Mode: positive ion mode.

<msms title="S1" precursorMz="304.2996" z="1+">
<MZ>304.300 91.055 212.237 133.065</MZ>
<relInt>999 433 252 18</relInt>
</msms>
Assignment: Benzododecinium, CCCCCCCCCCCC[N+](C)(C)Cc1ccccc1 or a close isomer (C21H38N, [M]+). Likely class: Benzene and substituted derivatives. Estimated probability 0.97. Retention 10.1 min.
Peak assignments: 304.300 = precursor; 212.237 = C14H30N+ (loss of C7H8); 91.055 = C7H7+
Possible structures for C21H38N [M]+ (probability): Benzododecinium, CCCCCCCCCCCC[N+](C)(C)Cc1ccccc1 (0.97); something else (0.03)

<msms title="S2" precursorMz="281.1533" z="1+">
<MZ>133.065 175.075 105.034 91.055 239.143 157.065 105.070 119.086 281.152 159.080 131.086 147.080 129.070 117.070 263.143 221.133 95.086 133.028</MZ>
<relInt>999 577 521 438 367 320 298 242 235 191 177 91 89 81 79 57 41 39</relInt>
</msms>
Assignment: Ion formula C19H21O2+; adduct and structure open. Estimated probability 1.00. Retention 10.2 min.
Peak assignments: 281.152 = precursor; 263.143 = C19H19O+ (loss of H2O); 239.143 = C17H19O+ (loss of C2H2O); 221.133 = C17H17+ (loss of C2H4O2); 175.075 = C11H11O2+ (loss of C8H10); 159.080 = C11H11O+ (loss of C8H10O); 157.065 = C11H9O+ (loss of C8H12O); 147.080 = C10H11O+ (loss of C9H10O); 133.065 = C9H9O+ (loss of C10H12O); 131.086 = C10H11+ (loss of C9H10O2); 129.070 = C10H9+ (loss of C9H12O2); 119.086 = C9H11+ (loss of C10H10O2); 117.070 = C9H9+ (loss of C10H12O2); 105.070 = C8H9+ (loss of C11H12O2); 105.034 = C7H5O+ (loss of C12H16O); 95.086 = C7H11+ (loss of C12H10O2); 91.055 = C7H7+ (loss of C12H14O2)

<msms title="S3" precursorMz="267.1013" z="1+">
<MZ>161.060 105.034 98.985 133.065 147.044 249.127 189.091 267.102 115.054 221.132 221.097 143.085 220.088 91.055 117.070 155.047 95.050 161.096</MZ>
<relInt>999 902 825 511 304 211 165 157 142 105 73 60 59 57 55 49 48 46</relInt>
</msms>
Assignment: Ion formula C17H15O3+; adduct and structure open. Estimated probability 0.99. Retention 10.2 min.
Peak assignments: 267.102 = precursor; 221.097 = C16H13O+ (loss of CH2O2); 161.060 = C10H9O2+ (loss of C7H6O); 147.044 = C9H7O2+ (loss of C8H8O); 143.085 = C11H11+ (loss of C6H4O3); 133.065 = C9H9O+ (loss of C8H6O2); 117.070 = C9H9+ (loss of C8H6O3); 115.054 = C9H7+ (loss of C8H8O3); 105.034 = C7H5O+ (loss of C10H10O2); 95.050 = C6H7O+ (loss of C11H8O2); 91.055 = C7H7+ (loss of C10H8O3)

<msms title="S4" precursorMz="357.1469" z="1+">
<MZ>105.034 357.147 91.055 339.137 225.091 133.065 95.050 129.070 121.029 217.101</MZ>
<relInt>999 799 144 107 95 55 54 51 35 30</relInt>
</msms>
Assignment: Ion C19H26KO4+; neutral C19H26O4, RDBE 7; structure open. Retention 10.2 min.
Peak assignments: 357.147 = precursor; 339.137 = C19H24KO3+ (loss of H2O); 133.065 = C9H9O+; 129.070 = C10H9+; 105.034 = C7H5O+; 95.050 = C6H7O+; 91.055 = C7H7+

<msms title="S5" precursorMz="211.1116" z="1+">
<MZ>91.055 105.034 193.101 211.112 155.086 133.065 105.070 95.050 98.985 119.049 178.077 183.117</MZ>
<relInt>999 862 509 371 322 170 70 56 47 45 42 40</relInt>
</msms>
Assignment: Ion C15H15O+, likely [M+H]+ of C15H14O; structure open. Estimated probability 0.91. Retention 10.2 min.
Peak assignments: 211.112 = precursor; 193.101 = C15H13+ (loss of H2O); 155.086 = C12H11+ (loss of C3H4O); 133.065 = C9H9O+ (loss of C6H6); 119.049 = C8H7O+ (loss of C7H8); 105.070 = C8H9+ (loss of C7H6O); 105.034 = C7H5O+ (loss of C8H10); 95.050 = C6H7O+ (loss of C9H8); 91.055 = C7H7+ (loss of C8H8O)
Possible structures for C15H14O [M+H]+ (probability): Dibenzyl ketone, O=C(Cc1ccccc1)Cc1ccccc1 (0.07); 10-methyl-9,10-dihydroanthracen-9-ol, CC1c2ccccc2C(O)c2ccccc21 (0.03); something else (0.90)

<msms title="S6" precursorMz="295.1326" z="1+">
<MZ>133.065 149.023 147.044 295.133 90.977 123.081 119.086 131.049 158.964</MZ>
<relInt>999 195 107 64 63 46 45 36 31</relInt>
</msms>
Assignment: Ion formula C19H19O3+; adduct and structure open. Estimated probability 0.99. Retention 10.2 min.
Peak assignments: 295.133 = precursor; 149.023 = C8H5O3+ (loss of C11H14); 147.044 = C9H7O2+ (loss of C10H12O); 133.065 = C9H9O+ (loss of C10H10O2); 123.081 = C8H11O+ (loss of C11H8O2); 119.086 = C9H11+ (loss of C10H8O3)

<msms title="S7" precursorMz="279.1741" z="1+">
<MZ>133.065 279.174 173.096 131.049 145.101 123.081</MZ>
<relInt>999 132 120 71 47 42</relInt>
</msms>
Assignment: Ion formula C20H23O+; adduct and structure open. Estimated probability 0.99. Retention 10.2 min.
Peak assignments: 279.174 = precursor; 173.096 = C12H13O+ (loss of C8H10); 145.101 = C11H13+ (loss of C9H10O); 133.065 = C9H9O+ (loss of C11H14); 131.049 = C9H7O+ (loss of C11H16); 123.081 = C8H11O+ (loss of C12H12)

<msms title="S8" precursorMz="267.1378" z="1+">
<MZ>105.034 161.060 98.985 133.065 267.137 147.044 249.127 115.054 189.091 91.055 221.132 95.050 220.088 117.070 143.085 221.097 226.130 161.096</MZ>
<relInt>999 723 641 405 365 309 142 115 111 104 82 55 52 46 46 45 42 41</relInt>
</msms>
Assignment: Ion C18H19O2+, likely [M+H]+ of C18H18O2; structure open. Estimated probability 0.98. Retention 10.3 min.
Peak assignments: 267.137 = precursor; 249.127 = C18H17O+ (loss of H2O); 221.097 = C16H13O+ (loss of C2H6O); 189.091 = C12H13O2+ (loss of C6H6); 161.096 = C11H13O+ (loss of C7H6O); 161.060 = C10H9O2+ (loss of C8H10); 147.044 = C9H7O2+ (loss of C9H12); 143.085 = C11H11+ (loss of C7H8O2); 133.065 = C9H9O+ (loss of C9H10O); 117.070 = C9H9+ (loss of C9H10O2); 115.054 = C9H7+ (loss of C9H12O2); 105.034 = C7H5O+ (loss of C11H14O); 95.050 = C6H7O+ (loss of C12H12O); 91.055 = C7H7+ (loss of C11H12O2)

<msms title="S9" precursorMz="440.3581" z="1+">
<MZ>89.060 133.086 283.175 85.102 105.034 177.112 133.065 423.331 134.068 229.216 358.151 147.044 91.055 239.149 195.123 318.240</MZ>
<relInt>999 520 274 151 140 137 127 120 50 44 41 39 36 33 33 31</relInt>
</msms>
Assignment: Ion C22H50NO7+, likely [M+NH4]+ of C22H46O7; structure open. Likely class: Organooxygen compounds. Estimated probability 0.96. Retention 10.3 min.
Peak assignments: 229.216 = C14H29O2+; 177.112 = C8H17O4+; 133.086 = C6H13O3+; 133.065 = C9H9O+; 105.034 = C7H5O+; 89.060 = C4H9O2+; 85.102 = C6H13+
Possible structures for C22H46O7 [M+NH4]+ (probability): CCCCCCCCCCOCCOCCOCCOCCOCCOCCO (0.45); CC(C)CCCCCCCOCCOCCOCCOCCOCCOCCO (0.06); something else (0.49)

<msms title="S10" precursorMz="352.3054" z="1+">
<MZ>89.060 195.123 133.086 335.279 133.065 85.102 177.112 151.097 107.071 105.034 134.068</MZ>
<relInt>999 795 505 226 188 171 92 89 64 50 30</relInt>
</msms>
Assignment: Ion C18H42NO5+, likely [M+NH4]+ of C18H38O5; structure open. Likely class: Organooxygen compounds. Estimated probability 0.98. Retention 10.3 min.
Peak assignments: 195.123 = C8H19O5+ (loss of C10H23N); 151.097 = C6H15O4+; 107.071 = C4H11O3+; 85.102 = C6H13+
Possible structures for C18H38O5 [M+NH4]+ (probability): 2-[2-[2-(2-decoxyethoxy)ethoxy]ethoxy]ethanol, CCCCCCCCCCOCCOCCOCCOCCO (0.37); 2-[2-[2-[2-(8-methylnonoxy)ethoxy]ethoxy]ethoxy]ethanol, CC(C)CCCCCCCOCCOCCOCCOCCO (0.05); something else (0.58)

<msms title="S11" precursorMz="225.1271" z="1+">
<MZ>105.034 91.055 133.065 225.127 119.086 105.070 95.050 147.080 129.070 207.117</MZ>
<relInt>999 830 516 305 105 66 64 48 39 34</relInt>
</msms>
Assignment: Ion C16H17O+, likely [M+H]+ of C16H16O; structure open. Estimated probability 0.98. Retention 10.3 min.
Peak assignments: 225.127 = precursor; 147.080 = C10H11O+ (loss of C6H6); 133.065 = C9H9O+ (loss of C7H8); 119.086 = C9H11+ (loss of C7H6O); 105.070 = C8H9+ (loss of C8H8O); 105.034 = C7H5O+ (loss of C9H12); 95.050 = C6H7O+ (loss of C10H10); 91.055 = C7H7+ (loss of C9H10O)

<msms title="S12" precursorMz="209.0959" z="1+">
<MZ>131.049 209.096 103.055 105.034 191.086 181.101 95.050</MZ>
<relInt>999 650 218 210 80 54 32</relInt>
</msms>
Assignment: Neutral formula C15H12O ([M+H]+); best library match Chalcone, SMILES O=C(C=Cc1ccccc1)c1ccccc1. Compound class: Phenylpropanoids and polyketides > Linear 1,3-diarylpropanoids. Retention 10.3 min.
Peak assignments: 209.096 = precursor; 191.086 = C15H11+ (loss of H2O); 181.101 = C14H13+ (loss of CO); 131.049 = C9H7O+ (loss of C6H6); 105.034 = C7H5O+ benzoyl; 103.055 = C8H7+ (*C=Cc1ccccc1)

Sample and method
Source given for the study: environmental samples
MS platform: Q Exactive
Preparation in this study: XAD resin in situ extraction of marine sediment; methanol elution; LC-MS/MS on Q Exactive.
Run details: material: marine sediment; extract: XAD resin in situ extraction
Project: LC-MS/MS of XAD in situ extraction of marine sediment
